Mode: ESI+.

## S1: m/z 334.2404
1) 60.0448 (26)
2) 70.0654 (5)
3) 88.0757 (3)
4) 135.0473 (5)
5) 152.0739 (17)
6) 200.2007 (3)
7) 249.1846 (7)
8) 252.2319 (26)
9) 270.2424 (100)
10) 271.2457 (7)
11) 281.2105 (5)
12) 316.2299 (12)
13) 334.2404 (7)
C17H36NO3S+; most likely C17H35NO3S as [M+H]+. No structure assigned. Eluted at 3.6 min.
Annotated peaks: 334.2404: C17H36NO3S+ (precursor); 316.2299: C17H34NO2S+ loss of H2O; 270.2424: C16H32NO2+ loss of CH4OS; 252.2319: C16H30NO+ loss of CH6O2S; 152.0739: C5H14NO2S+; 135.0473: C5H11O2S+; 70.0654: C4H8N+; 60.0448: C2H6NO+
Structure candidates for C17H35NO3S [M+H]+, most likely first: CCCCCCCCCCCC(=O)NC(CO)CCS(C)=O (in silico), p=0.19; not listed, p=0.81

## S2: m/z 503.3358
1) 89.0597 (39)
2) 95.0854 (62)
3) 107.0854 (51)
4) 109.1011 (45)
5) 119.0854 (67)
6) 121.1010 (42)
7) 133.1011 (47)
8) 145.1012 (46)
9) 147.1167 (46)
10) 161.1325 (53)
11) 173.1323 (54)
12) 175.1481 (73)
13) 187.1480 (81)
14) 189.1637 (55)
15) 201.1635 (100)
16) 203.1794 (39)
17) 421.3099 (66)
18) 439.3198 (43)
Ion formula probably C30H47O6+. This ion alone may not settle the call. Eluted at 3.6 min.
Annotated peaks: 439.3198: C29H43O3+ loss of CH2O2 + H2O; 421.3099: C29H41O2+ loss of CH6O4; 203.1794: C15H23+; 201.1635: C15H21+; 189.1637: C14H21+; 187.1480: C14H19+; 175.1481: C13H19+; 173.1323: C13H17+; 161.1325: C12H17+; 147.1167: C11H15+; 145.1012: C11H13+; 133.1011: C10H13+; 121.1010: C9H13+; 119.0854: C9H11+; 109.1011: C8H13+; 107.0854: C8H11+; 95.0854: C7H11+

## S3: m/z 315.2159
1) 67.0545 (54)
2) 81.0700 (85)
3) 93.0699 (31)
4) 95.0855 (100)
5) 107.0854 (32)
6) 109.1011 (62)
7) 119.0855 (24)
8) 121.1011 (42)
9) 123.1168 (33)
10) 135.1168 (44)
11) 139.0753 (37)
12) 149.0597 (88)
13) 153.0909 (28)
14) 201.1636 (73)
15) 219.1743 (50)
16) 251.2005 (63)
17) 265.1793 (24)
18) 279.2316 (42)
C17H31O5+; most likely C17H30O5 as [M+H]+. No structure assigned. Eluted at 3.7 min.
Annotated peaks: 265.1793: C16H25O3+ loss of CH6O2; 251.2005: C16H27O2+ loss of CH2O2 + H2O; 219.1743: C15H23O+ loss of C2H8O4; 201.1636: C15H21+; 153.0909: C9H13O2+; 149.0597: C9H9O2+; 139.0753: C8H11O2+; 135.1168: C10H15+; 123.1168: C9H15+; 121.1011: C9H13+; 119.0855: C9H11+; 109.1011: C8H13+; 107.0854: C8H11+; 95.0855: C7H11+; 93.0699: C7H9+; 81.0700: C6H9+; 67.0545: C5H7+

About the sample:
Source given for the study: environmental samples
MS platform: Q Exactive
Study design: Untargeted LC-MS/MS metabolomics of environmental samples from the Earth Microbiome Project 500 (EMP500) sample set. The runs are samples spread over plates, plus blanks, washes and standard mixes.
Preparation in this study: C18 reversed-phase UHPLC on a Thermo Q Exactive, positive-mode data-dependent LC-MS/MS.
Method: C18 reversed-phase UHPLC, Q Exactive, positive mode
Dataset: EMP 500 Metabolomics
Tags: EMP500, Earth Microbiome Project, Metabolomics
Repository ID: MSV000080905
